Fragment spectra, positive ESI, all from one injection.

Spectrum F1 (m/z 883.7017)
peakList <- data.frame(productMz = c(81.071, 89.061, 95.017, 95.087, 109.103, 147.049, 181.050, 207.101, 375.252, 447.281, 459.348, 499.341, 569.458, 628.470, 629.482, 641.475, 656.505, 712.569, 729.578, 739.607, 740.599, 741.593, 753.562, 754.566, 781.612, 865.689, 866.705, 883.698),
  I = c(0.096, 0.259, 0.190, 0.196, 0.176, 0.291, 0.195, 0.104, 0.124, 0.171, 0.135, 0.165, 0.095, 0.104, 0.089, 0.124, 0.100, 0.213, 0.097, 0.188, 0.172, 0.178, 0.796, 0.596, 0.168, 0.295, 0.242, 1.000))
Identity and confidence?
Unassigned. It comes off at 452 s.

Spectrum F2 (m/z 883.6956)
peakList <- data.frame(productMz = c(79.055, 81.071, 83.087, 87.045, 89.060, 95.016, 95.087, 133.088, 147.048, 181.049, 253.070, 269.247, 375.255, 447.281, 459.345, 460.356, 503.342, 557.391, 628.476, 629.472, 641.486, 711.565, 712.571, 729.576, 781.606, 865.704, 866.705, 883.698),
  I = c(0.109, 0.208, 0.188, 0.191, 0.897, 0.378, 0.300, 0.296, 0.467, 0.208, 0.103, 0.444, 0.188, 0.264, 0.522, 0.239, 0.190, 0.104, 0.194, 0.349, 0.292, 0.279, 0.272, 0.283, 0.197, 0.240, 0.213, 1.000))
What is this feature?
Unknown. It comes off at 423 s.

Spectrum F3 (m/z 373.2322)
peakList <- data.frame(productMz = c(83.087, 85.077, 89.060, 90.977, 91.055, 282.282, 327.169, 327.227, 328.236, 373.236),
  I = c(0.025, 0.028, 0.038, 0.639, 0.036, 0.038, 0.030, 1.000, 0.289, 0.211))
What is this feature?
Not annotated. It comes off at 442 s.

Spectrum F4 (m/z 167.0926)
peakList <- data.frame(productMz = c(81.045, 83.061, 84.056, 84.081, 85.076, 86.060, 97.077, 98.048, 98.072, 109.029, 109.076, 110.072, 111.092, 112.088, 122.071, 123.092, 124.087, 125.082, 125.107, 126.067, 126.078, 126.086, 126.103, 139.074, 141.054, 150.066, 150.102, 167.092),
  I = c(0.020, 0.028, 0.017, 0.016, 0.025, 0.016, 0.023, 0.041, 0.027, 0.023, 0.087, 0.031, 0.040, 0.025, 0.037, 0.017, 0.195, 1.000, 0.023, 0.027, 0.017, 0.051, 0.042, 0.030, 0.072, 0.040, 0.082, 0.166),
  ion = c(NA, NA, NA, NA, NA, NA, NA, NA, NA, NA, "C6H9N2+", NA, "C6H11N2+", NA, NA, NA, "C6H10N3+", "C5H9N4+", NA, NA, NA, NA, NA, NA, NA, "C7H8N3O+", NA, "precursor"))
Identity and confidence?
Composition C7H11N4O+; not identified further. Class: Organonitrogen compounds. It comes off at 459 s.

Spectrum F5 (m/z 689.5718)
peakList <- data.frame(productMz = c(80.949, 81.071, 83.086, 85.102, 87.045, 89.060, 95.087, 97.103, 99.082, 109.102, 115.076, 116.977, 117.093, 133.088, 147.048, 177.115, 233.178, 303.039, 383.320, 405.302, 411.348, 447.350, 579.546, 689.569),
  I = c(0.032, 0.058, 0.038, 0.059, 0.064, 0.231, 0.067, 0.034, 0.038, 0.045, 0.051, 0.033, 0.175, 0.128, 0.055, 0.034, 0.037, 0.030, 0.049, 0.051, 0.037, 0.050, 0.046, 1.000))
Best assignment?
Not annotated. It comes off at 443 s.

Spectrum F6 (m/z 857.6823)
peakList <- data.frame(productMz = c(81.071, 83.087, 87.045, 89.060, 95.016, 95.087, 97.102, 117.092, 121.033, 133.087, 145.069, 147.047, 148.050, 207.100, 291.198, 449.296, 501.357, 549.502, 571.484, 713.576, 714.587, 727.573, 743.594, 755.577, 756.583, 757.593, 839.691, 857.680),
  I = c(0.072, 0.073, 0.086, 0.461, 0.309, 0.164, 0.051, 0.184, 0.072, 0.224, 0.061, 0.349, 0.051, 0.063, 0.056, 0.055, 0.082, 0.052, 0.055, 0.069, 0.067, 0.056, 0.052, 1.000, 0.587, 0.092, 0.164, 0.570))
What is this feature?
No annotation. It comes off at 461 s.

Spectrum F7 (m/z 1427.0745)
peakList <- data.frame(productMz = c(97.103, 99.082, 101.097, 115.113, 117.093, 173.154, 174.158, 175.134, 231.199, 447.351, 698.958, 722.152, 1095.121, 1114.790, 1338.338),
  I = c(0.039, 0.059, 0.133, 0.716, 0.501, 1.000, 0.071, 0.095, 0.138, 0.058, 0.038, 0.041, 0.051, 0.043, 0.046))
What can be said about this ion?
Unassigned. It comes off at 448 s.

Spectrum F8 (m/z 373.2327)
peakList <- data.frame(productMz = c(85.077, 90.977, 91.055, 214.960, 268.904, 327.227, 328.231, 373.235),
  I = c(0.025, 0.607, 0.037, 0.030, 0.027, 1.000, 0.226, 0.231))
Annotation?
No annotation. It comes off at 448 s.

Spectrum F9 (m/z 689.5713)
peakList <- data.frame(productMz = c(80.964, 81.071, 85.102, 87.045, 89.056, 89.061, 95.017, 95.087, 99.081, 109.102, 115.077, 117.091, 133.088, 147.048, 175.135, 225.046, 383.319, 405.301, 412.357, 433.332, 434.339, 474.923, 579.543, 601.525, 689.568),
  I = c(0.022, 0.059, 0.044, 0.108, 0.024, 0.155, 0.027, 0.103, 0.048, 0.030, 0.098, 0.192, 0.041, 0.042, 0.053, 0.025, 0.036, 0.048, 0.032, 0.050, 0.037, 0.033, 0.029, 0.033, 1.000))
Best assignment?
No annotation. It comes off at 450 s.

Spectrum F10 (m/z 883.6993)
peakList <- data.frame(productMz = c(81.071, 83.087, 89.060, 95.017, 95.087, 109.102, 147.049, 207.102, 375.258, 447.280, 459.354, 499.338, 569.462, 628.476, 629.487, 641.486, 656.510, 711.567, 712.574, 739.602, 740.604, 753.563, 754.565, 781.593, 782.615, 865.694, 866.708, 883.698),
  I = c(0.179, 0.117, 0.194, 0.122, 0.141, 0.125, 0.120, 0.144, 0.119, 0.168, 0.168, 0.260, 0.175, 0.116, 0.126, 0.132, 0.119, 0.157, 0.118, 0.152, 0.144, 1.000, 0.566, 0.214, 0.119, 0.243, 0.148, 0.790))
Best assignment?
Unknown. It comes off at 458 s.

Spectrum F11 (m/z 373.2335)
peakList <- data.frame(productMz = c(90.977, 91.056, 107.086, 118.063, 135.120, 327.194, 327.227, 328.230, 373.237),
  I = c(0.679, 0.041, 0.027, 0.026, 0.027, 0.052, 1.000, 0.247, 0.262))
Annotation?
Unassigned. It comes off at 461 s.

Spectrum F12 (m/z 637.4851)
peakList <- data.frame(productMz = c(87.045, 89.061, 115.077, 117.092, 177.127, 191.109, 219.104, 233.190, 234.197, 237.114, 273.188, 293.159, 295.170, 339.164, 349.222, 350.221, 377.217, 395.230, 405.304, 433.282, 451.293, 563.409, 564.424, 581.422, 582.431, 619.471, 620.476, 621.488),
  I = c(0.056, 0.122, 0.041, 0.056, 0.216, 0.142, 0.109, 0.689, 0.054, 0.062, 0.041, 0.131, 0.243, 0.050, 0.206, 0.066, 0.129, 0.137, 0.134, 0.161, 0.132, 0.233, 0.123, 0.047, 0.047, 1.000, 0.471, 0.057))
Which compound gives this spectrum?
No annotation. It comes off at 429 s.

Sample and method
Source given for the study: environmental samples
Instrument: Q-Exactive
Preparation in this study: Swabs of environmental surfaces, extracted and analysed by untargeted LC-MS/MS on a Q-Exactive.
Material: environmental swab
Setting: human habitat
Study: MS Human Habitat Group 2
